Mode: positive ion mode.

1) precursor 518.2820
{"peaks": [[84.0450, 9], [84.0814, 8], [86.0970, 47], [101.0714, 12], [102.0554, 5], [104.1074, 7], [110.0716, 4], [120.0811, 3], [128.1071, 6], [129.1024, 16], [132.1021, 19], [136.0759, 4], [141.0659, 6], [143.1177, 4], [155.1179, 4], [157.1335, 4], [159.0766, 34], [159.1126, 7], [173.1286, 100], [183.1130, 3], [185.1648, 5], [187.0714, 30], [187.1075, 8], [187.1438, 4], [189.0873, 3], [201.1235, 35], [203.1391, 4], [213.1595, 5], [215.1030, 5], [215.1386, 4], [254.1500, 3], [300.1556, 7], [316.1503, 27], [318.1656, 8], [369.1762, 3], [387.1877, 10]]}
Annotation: C22H40N5O9+; most likely C22H39N5O9 as [M+H]+. No structure assigned. Estimated probability 0.96. RT 3.6 min.
Fragment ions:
- m/z 84.0450 C4H6NO+
- m/z 84.0814 C5H10N+
- m/z 86.0970 C5H12N+
- m/z 101.0714 C4H9N2O+
- m/z 102.0554 C4H8NO2+
- m/z 104.1074 C5H14NO+
- m/z 128.1071 C7H14NO+
- m/z 129.1024 C6H13N2O+
- m/z 132.1021 C6H14NO2+
- m/z 141.0659 C6H9N2O2+
- m/z 143.1177 C7H15N2O+
- m/z 159.0766 C6H11N2O3+
- m/z 159.1126 C7H15N2O2+
- m/z 173.1286 C8H17N2O2+
- m/z 185.1648 C10H21N2O+
- m/z 187.0714 C7H11N2O4+
- m/z 187.1075 C8H15N2O3+
- m/z 187.1438 C9H19N2O2+
- m/z 201.1235 C9H17N2O3+
- m/z 203.1391 C9H19N2O3+
- m/z 213.1595 C11H21N2O2+
- m/z 215.1030 C9H15N2O4+
- m/z 215.1386 C10H19N2O3+
- m/z 300.1556 C13H22N3O5+
- m/z 316.1503 C13H22N3O6+
- m/z 318.1656 C13H24N3O6+
- m/z 387.1877 C16H27N4O7+

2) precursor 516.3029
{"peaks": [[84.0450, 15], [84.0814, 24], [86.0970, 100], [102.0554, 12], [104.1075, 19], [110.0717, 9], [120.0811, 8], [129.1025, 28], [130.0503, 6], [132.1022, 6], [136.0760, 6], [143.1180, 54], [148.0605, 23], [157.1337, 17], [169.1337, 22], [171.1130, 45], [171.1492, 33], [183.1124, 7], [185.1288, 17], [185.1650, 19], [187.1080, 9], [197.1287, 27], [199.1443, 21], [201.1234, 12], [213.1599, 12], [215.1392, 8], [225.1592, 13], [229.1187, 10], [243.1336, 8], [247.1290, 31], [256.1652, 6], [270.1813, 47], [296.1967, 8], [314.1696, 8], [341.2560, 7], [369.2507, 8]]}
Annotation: C23H42N5O8+; most likely C23H41N5O8 as [M+H]+. No structure assigned. Estimated probability 0.94. RT 3.6 min.
Fragment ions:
- m/z 84.0450 C4H6NO+
- m/z 84.0814 C5H10N+
- m/z 86.0970 C5H12N+
- m/z 102.0554 C4H8NO2+
- m/z 104.1075 C5H14NO+
- m/z 110.0717 C5H8N3+
- m/z 120.0811 C8H10N+
- m/z 129.1025 C6H13N2O+
- m/z 130.0503 C5H8NO3+
- m/z 132.1022 C6H14NO2+
- m/z 136.0760 C8H10NO+
- m/z 143.1180 C7H15N2O+
- m/z 148.0605 C5H10NO4+
- m/z 157.1337 C8H17N2O+
- m/z 169.1337 C9H17N2O+
- m/z 171.1130 C8H15N2O2+
- m/z 171.1492 C9H19N2O+
- m/z 183.1124 C9H15N2O2+
- m/z 185.1288 C9H17N2O2+
- m/z 185.1650 C10H21N2O+
- m/z 187.1080 C8H15N2O3+
- m/z 197.1287 C10H17N2O2+
- m/z 199.1443 C10H19N2O2+
- m/z 201.1234 C9H17N2O3+
- m/z 213.1599 C11H21N2O2+
- m/z 215.1392 C10H19N2O3+
- m/z 225.1592 C12H21N2O2+
- m/z 229.1187 C10H17N2O4+
- m/z 243.1336 C11H19N2O4+
- m/z 247.1290 C10H19N2O5+
- m/z 256.1652 C12H22N3O3+
- m/z 270.1813 C13H24N3O3+
- m/z 296.1967 C15H26N3O3+
- m/z 341.2560 C17H33N4O3+
- m/z 369.2507 C18H33N4O4+

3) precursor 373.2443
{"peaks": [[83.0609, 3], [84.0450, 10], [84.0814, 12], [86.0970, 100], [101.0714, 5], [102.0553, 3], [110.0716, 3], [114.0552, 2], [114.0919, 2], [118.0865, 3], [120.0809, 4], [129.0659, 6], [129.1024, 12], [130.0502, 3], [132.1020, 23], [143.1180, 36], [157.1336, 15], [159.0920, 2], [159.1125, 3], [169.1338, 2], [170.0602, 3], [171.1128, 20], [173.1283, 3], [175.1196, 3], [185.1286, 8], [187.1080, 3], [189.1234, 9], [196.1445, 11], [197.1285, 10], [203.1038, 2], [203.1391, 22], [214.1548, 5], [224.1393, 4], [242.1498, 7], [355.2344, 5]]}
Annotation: C17H33N4O5+; most likely C17H32N4O5 as [M+H]+. No structure assigned. Estimated probability 0.96. RT 3.7 min.
Fragment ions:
- m/z 84.0450 C4H6NO+
- m/z 84.0814 C5H10N+
- m/z 86.0970 C5H12N+
- m/z 101.0714 C4H9N2O+
- m/z 120.0809 C8H10N+
- m/z 129.0659 C5H9N2O2+
- m/z 129.1024 C6H13N2O+
- m/z 132.1020 C6H14NO2+
- m/z 143.1180 C7H15N2O+
- m/z 157.1336 C8H17N2O+
- m/z 171.1128 C8H15N2O2+
- m/z 185.1286 C9H17N2O2+
- m/z 189.1234 C8H17N2O3+
- m/z 196.1445 C10H18N3O+
- m/z 197.1285 C10H17N2O2+
- m/z 203.1391 C9H19N2O3+
- m/z 214.1548 C10H20N3O2+
- m/z 242.1498 C11H20N3O3+
- m/z 355.2344 C17H31N4O4+

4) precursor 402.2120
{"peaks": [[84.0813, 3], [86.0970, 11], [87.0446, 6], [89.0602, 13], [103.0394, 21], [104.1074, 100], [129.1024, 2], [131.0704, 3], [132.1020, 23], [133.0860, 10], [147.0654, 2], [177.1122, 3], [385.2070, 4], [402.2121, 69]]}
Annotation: Level 4: C19H32NO8+. RT 3.7 min.
Fragment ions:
- m/z 87.0446 C4H7O2+
- m/z 89.0602 C4H9O2+
- m/z 103.0394 C4H7O3+
- m/z 133.0860 C6H13O3+
- m/z 402.2121 C19H32NO8+ precursor

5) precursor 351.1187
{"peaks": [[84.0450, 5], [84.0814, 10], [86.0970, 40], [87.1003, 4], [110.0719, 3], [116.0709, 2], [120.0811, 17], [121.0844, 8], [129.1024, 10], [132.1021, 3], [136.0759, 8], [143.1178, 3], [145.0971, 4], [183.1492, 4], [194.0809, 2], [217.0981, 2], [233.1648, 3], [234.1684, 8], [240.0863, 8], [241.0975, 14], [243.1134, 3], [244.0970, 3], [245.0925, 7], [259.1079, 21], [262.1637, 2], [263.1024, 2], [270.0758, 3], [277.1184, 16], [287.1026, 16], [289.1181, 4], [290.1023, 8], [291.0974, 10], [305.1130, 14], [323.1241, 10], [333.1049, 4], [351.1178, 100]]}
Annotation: Ion formula C16H19N2O7+; adduct and structure open. Estimated probability 0.94. RT 3.8 min.
Fragment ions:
- m/z 84.0450 C4H6NO+
- m/z 84.0814 C5H10N+
- m/z 86.0970 C5H12N+
- m/z 116.0709 C5H10NO2+
- m/z 120.0811 C8H10N+
- m/z 129.1024 C6H13N2O+
- m/z 132.1021 C6H14NO2+
- m/z 136.0759 C8H10NO+
- m/z 145.0971 C6H13N2O2+
- m/z 194.0809 C10H12NO3+
- m/z 217.0981 C12H13N2O2+
- m/z 240.0863 C11H14NO5+
- m/z 241.0975 C14H13N2O2+
- m/z 243.1134 C14H15N2O2+
- m/z 244.0970 C14H14NO3+
- m/z 245.0925 C13H13N2O3+
- m/z 259.1079 C14H15N2O3+
- m/z 263.1024 C13H15N2O4+
- m/z 270.0758 C15H12NO4+
- m/z 277.1184 C14H17N2O4+
- m/z 287.1026 C15H15N2O4+
- m/z 289.1181 C15H17N2O4+
- m/z 290.1023 C15H16NO5+
- m/z 291.0974 C14H15N2O5+
- m/z 305.1130 C15H17N2O5+
- m/z 323.1241 C15H19N2O6+
- m/z 351.1178 C16H19N2O7+ precursor

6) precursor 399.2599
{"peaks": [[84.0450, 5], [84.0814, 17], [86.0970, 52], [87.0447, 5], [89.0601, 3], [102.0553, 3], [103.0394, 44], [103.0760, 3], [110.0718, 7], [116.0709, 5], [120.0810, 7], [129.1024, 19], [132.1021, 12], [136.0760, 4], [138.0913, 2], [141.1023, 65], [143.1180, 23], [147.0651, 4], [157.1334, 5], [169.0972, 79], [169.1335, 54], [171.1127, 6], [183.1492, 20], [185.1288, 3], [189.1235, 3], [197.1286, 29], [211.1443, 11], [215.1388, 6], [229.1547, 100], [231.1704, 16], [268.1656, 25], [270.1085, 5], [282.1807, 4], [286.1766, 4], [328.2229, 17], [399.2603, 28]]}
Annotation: C19H35N4O5+; most likely C19H34N4O5 as [M+H]+. No structure assigned. Estimated probability 0.95. RT 3.8 min.
Fragment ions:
- m/z 84.0450 C4H6NO+
- m/z 84.0814 C5H10N+
- m/z 86.0970 C5H12N+
- m/z 87.0447 C4H7O2+
- m/z 103.0394 C4H7O3+
- m/z 110.0718 C5H8N3+
- m/z 116.0709 C5H10NO2+
- m/z 120.0810 C8H10N+
- m/z 129.1024 C6H13N2O+
- m/z 132.1021 C6H14NO2+
- m/z 136.0760 C8H10NO+
- m/z 141.1023 C7H13N2O+
- m/z 143.1180 C7H15N2O+
- m/z 147.0651 C6H11O4+
- m/z 157.1334 C8H17N2O+
- m/z 169.0972 C8H13N2O2+
- m/z 169.1335 C9H17N2O+
- m/z 171.1127 C8H15N2O2+
- m/z 183.1492 C10H19N2O+
- m/z 197.1286 C10H17N2O2+
- m/z 211.1443 C11H19N2O2+
- m/z 215.1388 C10H19N2O3+
- m/z 229.1547 C11H21N2O3+
- m/z 231.1704 C11H23N2O3+
- m/z 268.1656 C13H22N3O3+
- m/z 270.1085 C11H16N3O5+
- m/z 282.1807 C14H24N3O3+
- m/z 286.1766 C13H24N3O4+
- m/z 328.2229 C16H30N3O4+
- m/z 399.2603 C19H35N4O5+ precursor

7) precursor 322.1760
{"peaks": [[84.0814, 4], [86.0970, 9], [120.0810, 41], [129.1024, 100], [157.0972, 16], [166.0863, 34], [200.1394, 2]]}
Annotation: C16H24N3O4+; most likely C16H23N3O4 as [M+H]+. No structure assigned. Estimated probability 1.00. RT 3.9 min.
Fragment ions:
- m/z 84.0814 C5H10N+
- m/z 86.0970 C5H12N+
- m/z 120.0810 C8H10N+
- m/z 129.1024 C6H13N2O+
- m/z 157.0972 C7H13N2O2+
- m/z 166.0863 C9H12NO2+

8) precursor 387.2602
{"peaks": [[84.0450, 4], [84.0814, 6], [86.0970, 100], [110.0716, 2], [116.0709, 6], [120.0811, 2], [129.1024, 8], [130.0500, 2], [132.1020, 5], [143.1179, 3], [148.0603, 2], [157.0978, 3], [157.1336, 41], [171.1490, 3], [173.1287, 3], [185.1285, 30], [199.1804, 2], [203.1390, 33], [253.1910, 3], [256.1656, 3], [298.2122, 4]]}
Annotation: C18H35N4O5+; most likely C18H34N4O5 as [M+H]+. No structure assigned. Likely class: Polypeptides. Estimated probability 0.96. RT 3.9 min.
Candidates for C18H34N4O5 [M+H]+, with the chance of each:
- CCC(C)C(N)C(=O)NC(C)C(=O)NC(C)C(=O)NC(C(=O)O)C(C)CC (0.05)
- CC(C)CC(N)C(=O)NC(C)C(=O)NC(C)C(=O)NC(CC(C)C)C(=O)O (in silico) (0.04)
- CC(C)CC(NC(=O)C(C)NC(=O)C(CC(C)C)NC(=O)C(C)N)C(=O)O (0.04)
- other (0.87)
Fragment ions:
- m/z 84.0814 C5H10N+
- m/z 86.0970 C5H12N+
- m/z 116.0709 C5H10NO2+
- m/z 129.1024 C6H13N2O+
- m/z 132.1020 C6H14NO2+
- m/z 157.1336 C8H17N2O+
- m/z 185.1285 C9H17N2O2+
- m/z 203.1390 C9H19N2O3+

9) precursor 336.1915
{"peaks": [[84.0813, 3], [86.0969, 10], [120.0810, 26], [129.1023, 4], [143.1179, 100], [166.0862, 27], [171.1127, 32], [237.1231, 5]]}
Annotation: C17H26N3O4+; most likely C17H25N3O4 as [M+H]+. No structure assigned. Estimated probability 1.00. RT 3.9 min.
Candidates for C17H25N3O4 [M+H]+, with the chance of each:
- Gly-Leu-Phe, CC(C)CC(NC(=O)CN)C(=O)NC(Cc1ccccc1)C(=O)O (0.20)
- Leu-Gly-Phe, CC(C)CC(N)C(=O)NCC(=O)NC(Cc1ccccc1)C(=O)O (0.05)
- Val-Ala-Phe, CC(NC(=O)C(N)C(C)C)C(=O)NC(Cc1ccccc1)C(=O)O (0.04)
- other (0.71)
Fragment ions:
- m/z 86.0969 C5H12N+
- m/z 120.0810 C8H10N+
- m/z 143.1179 C7H15N2O+
- m/z 166.0862 C9H12NO2+
- m/z 171.1127 C8H15N2O2+
- m/z 237.1231 C12H17N2O3+

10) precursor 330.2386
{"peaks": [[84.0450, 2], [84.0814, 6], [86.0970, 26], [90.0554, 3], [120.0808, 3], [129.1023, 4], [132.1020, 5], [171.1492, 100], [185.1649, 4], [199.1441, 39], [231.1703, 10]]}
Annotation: C16H32N3O4+; most likely C16H31N3O4 as [M+H]+. No structure assigned. Estimated probability 0.99. RT 3.9 min.
Candidates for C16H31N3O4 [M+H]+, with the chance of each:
- Val-Val-Ile, CCC(C)C(NC(=O)C(NC(=O)C(N)C(C)C)C(C)C)C(=O)O (0.25)
- Val-Val-Leu, CC(C)CC(NC(=O)C(NC(=O)C(N)C(C)C)C(C)C)C(=O)O (0.16)
- other (0.59)
Fragment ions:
- m/z 84.0814 C5H10N+
- m/z 86.0970 C5H12N+
- m/z 129.1023 C6H13N2O+
- m/z 132.1020 C6H14NO2+
- m/z 171.1492 C9H19N2O+
- m/z 185.1649 C10H21N2O+
- m/z 199.1441 C10H19N2O2+
- m/z 231.1703 C11H23N2O3+

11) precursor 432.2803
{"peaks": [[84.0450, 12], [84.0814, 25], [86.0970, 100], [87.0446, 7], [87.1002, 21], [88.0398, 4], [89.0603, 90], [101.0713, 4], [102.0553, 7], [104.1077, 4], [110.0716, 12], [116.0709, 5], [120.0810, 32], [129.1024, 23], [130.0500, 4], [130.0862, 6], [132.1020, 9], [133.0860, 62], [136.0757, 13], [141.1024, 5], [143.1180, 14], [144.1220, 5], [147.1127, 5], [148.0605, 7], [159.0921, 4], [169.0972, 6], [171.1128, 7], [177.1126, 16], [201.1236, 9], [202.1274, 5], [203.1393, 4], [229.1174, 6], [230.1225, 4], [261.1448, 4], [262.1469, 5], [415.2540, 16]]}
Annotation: Ion formula C18H42NO10+; adduct and structure open. Likely class: Organooxygen compounds. Estimated probability 1.00. RT 3.9 min.
Fragment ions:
- m/z 87.0446 C4H7O2+
- m/z 89.0603 C4H9O2+
- m/z 133.0860 C6H13O3+
- m/z 177.1126 C8H17O4+
- m/z 415.2540 C18H39O10+

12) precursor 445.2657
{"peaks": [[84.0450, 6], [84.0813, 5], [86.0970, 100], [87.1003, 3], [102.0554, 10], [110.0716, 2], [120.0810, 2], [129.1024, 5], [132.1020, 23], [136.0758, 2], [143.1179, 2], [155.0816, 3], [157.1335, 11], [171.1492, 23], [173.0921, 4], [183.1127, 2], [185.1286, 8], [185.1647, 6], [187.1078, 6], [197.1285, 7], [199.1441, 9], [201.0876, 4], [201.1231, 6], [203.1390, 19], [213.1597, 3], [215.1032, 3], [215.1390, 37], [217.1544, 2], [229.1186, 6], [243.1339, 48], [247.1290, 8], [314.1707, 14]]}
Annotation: C20H37N4O7+; most likely C20H36N4O7 as [M+H]+. No structure assigned. Estimated probability 0.95. RT 4.0 min.
Fragment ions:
- m/z 84.0450 C4H6NO+
- m/z 84.0813 C5H10N+
- m/z 86.0970 C5H12N+
- m/z 102.0554 C4H8NO2+
- m/z 129.1024 C6H13N2O+
- m/z 132.1020 C6H14NO2+
- m/z 157.1335 C8H17N2O+
- m/z 171.1492 C9H19N2O+
- m/z 185.1286 C9H17N2O2+
- m/z 185.1647 C10H21N2O+
- m/z 187.1078 C8H15N2O3+
- m/z 197.1285 C10H17N2O2+
- m/z 199.1441 C10H19N2O2+
- m/z 201.1231 C9H17N2O3+
- m/z 203.1390 C9H19N2O3+
- m/z 215.1390 C10H19N2O3+
- m/z 229.1186 C10H17N2O4+
- m/z 243.1339 C11H19N2O4+
- m/z 247.1290 C10H19N2O5+
- m/z 314.1707 C14H24N3O5+

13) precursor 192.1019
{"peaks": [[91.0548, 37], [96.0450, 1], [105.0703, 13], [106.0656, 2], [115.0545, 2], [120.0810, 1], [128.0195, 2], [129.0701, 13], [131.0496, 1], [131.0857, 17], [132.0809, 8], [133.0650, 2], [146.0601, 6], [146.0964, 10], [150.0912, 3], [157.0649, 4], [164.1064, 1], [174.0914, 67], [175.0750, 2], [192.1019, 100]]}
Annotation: Ion formula C11H14NO2+; adduct and structure open. Estimated probability 1.00. RT 4.0 min.
Fragment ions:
- m/z 91.0548 C7H7+
- m/z 105.0703 C8H9+
- m/z 129.0701 C10H9+
- m/z 131.0857 C10H11+
- m/z 132.0809 C9H10N+
- m/z 146.0601 C9H8NO+
- m/z 146.0964 C10H12N+
- m/z 157.0649 C11H9O+
- m/z 174.0914 C11H12NO+
- m/z 192.1019 C11H14NO2+ precursor

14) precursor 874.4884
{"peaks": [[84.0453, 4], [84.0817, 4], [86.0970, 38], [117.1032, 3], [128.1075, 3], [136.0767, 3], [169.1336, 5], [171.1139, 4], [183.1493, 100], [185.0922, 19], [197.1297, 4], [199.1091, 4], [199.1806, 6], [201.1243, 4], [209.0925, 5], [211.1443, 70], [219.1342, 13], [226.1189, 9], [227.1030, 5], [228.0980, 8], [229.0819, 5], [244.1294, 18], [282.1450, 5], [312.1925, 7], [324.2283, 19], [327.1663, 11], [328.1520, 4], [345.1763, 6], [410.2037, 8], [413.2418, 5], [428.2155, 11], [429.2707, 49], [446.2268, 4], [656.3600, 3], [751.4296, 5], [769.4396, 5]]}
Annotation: Not annotated. RT 4.0 min.

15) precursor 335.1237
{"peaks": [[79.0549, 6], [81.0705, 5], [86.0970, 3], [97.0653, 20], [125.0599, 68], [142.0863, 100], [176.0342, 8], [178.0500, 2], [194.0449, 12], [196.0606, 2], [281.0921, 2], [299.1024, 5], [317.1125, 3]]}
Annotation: Best ion formula, uncertain: C16H19N2O6+. Estimated probability 0.80. RT 4.0 min.
Fragment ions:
- m/z 79.0549 C6H7+
- m/z 81.0705 C6H9+
- m/z 97.0653 C6H9O+
- m/z 125.0599 C7H9O2+
- m/z 142.0863 C7H12NO2+
- m/z 176.0342 C9H6NO3+
- m/z 194.0449 C9H8NO4+
- m/z 299.1024 C16H15N2O4+

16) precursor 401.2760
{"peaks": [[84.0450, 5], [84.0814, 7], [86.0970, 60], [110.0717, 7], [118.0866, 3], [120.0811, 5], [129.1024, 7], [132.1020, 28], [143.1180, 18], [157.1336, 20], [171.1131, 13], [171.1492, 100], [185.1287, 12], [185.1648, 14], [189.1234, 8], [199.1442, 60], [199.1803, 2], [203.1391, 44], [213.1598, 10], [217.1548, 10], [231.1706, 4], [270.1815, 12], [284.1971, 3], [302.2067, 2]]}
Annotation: C19H37N4O5+; most likely C19H36N4O5 as [M+H]+. No structure assigned. Estimated probability 0.95. RT 4.0 min.
Fragment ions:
- m/z 84.0450 C4H6NO+
- m/z 84.0814 C5H10N+
- m/z 86.0970 C5H12N+
- m/z 110.0717 C5H8N3+
- m/z 120.0811 C8H10N+
- m/z 129.1024 C6H13N2O+
- m/z 132.1020 C6H14NO2+
- m/z 143.1180 C7H15N2O+
- m/z 157.1336 C8H17N2O+
- m/z 171.1131 C8H15N2O2+
- m/z 171.1492 C9H19N2O+
- m/z 185.1287 C9H17N2O2+
- m/z 185.1648 C10H21N2O+
- m/z 189.1234 C8H17N2O3+
- m/z 199.1442 C10H19N2O2+
- m/z 203.1391 C9H19N2O3+
- m/z 213.1598 C11H21N2O2+
- m/z 217.1548 C10H21N2O3+
- m/z 231.1706 C11H23N2O3+
- m/z 270.1815 C13H24N3O3+

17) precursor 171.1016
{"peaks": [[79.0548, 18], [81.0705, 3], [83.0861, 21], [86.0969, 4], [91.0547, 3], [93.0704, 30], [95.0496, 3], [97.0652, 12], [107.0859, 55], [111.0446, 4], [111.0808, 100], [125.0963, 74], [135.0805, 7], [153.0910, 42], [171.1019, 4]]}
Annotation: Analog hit: 3-phenyllactic acid | O=C(O)C(O)Cc1ccccc1 | [M+H]+ | delta +4.0313 | +H4. (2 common, 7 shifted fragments) That gives C9H14O3 ([M+H]+). Most simply four more hydrogens, position undetermined. The link is tentative. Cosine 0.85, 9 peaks. RT 4.1 min.
Fragment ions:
- m/z 79.0548 C6H7+
- m/z 81.0705 C6H9+
- m/z 83.0861 C6H11+
- m/z 91.0547 C7H7+
- m/z 93.0704 C7H9+
- m/z 107.0859 C8H11+
- m/z 111.0808 C7H11O+
- m/z 125.0963 C8H13O+
- m/z 135.0805 C9H11O+
- m/z 153.0910 C9H13O2+
- m/z 171.1019 C9H15O3+ precursor

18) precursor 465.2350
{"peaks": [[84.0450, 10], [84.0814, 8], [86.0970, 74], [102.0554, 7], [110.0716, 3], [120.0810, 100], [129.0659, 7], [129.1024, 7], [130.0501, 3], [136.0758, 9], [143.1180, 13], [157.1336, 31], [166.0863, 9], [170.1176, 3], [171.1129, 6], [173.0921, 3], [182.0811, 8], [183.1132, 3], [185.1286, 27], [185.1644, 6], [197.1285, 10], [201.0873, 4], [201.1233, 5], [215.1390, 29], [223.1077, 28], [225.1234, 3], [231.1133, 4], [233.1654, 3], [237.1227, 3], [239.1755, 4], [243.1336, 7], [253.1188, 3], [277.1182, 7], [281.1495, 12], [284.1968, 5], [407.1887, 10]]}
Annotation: C22H33N4O7+; most likely C22H32N4O7 as [M+H]+. No structure assigned. Likely class: Polypeptides. Estimated probability 0.94. RT 4.1 min.
Fragment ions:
- m/z 84.0450 C4H6NO+
- m/z 84.0814 C5H10N+
- m/z 86.0970 C5H12N+
- m/z 102.0554 C4H8NO2+
- m/z 120.0810 C8H10N+
- m/z 129.0659 C5H9N2O2+
- m/z 129.1024 C6H13N2O+
- m/z 136.0758 C8H10NO+
- m/z 143.1180 C7H15N2O+
- m/z 157.1336 C8H17N2O+
- m/z 166.0863 C9H12NO2+
- m/z 171.1129 C8H15N2O2+
- m/z 182.0811 C9H12NO3+
- m/z 185.1286 C9H17N2O2+
- m/z 185.1644 C10H21N2O+
- m/z 197.1285 C10H17N2O2+
- m/z 201.1233 C9H17N2O3+
- m/z 215.1390 C10H19N2O3+
- m/z 223.1077 C11H15N2O3+
- m/z 243.1336 C11H19N2O4+
- m/z 277.1182 C14H17N2O4+
- m/z 281.1495 C14H21N2O4+
- m/z 284.1968 C14H26N3O3+

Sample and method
Study organism: Lingulodinium
MS platform: Q Exactive
Study design: Environmental metabolomics of seawater dissolved organic matter and sea spray aerosol collected during a spring dinoflagellate red tide at a coastal pier. Samples were taken on successive days to follow changes over the bloom.
This injection: setting: coastal pier, red tide bloom; method: positive mode; material: seawater dissolved organic matter (PPL extracted)
Data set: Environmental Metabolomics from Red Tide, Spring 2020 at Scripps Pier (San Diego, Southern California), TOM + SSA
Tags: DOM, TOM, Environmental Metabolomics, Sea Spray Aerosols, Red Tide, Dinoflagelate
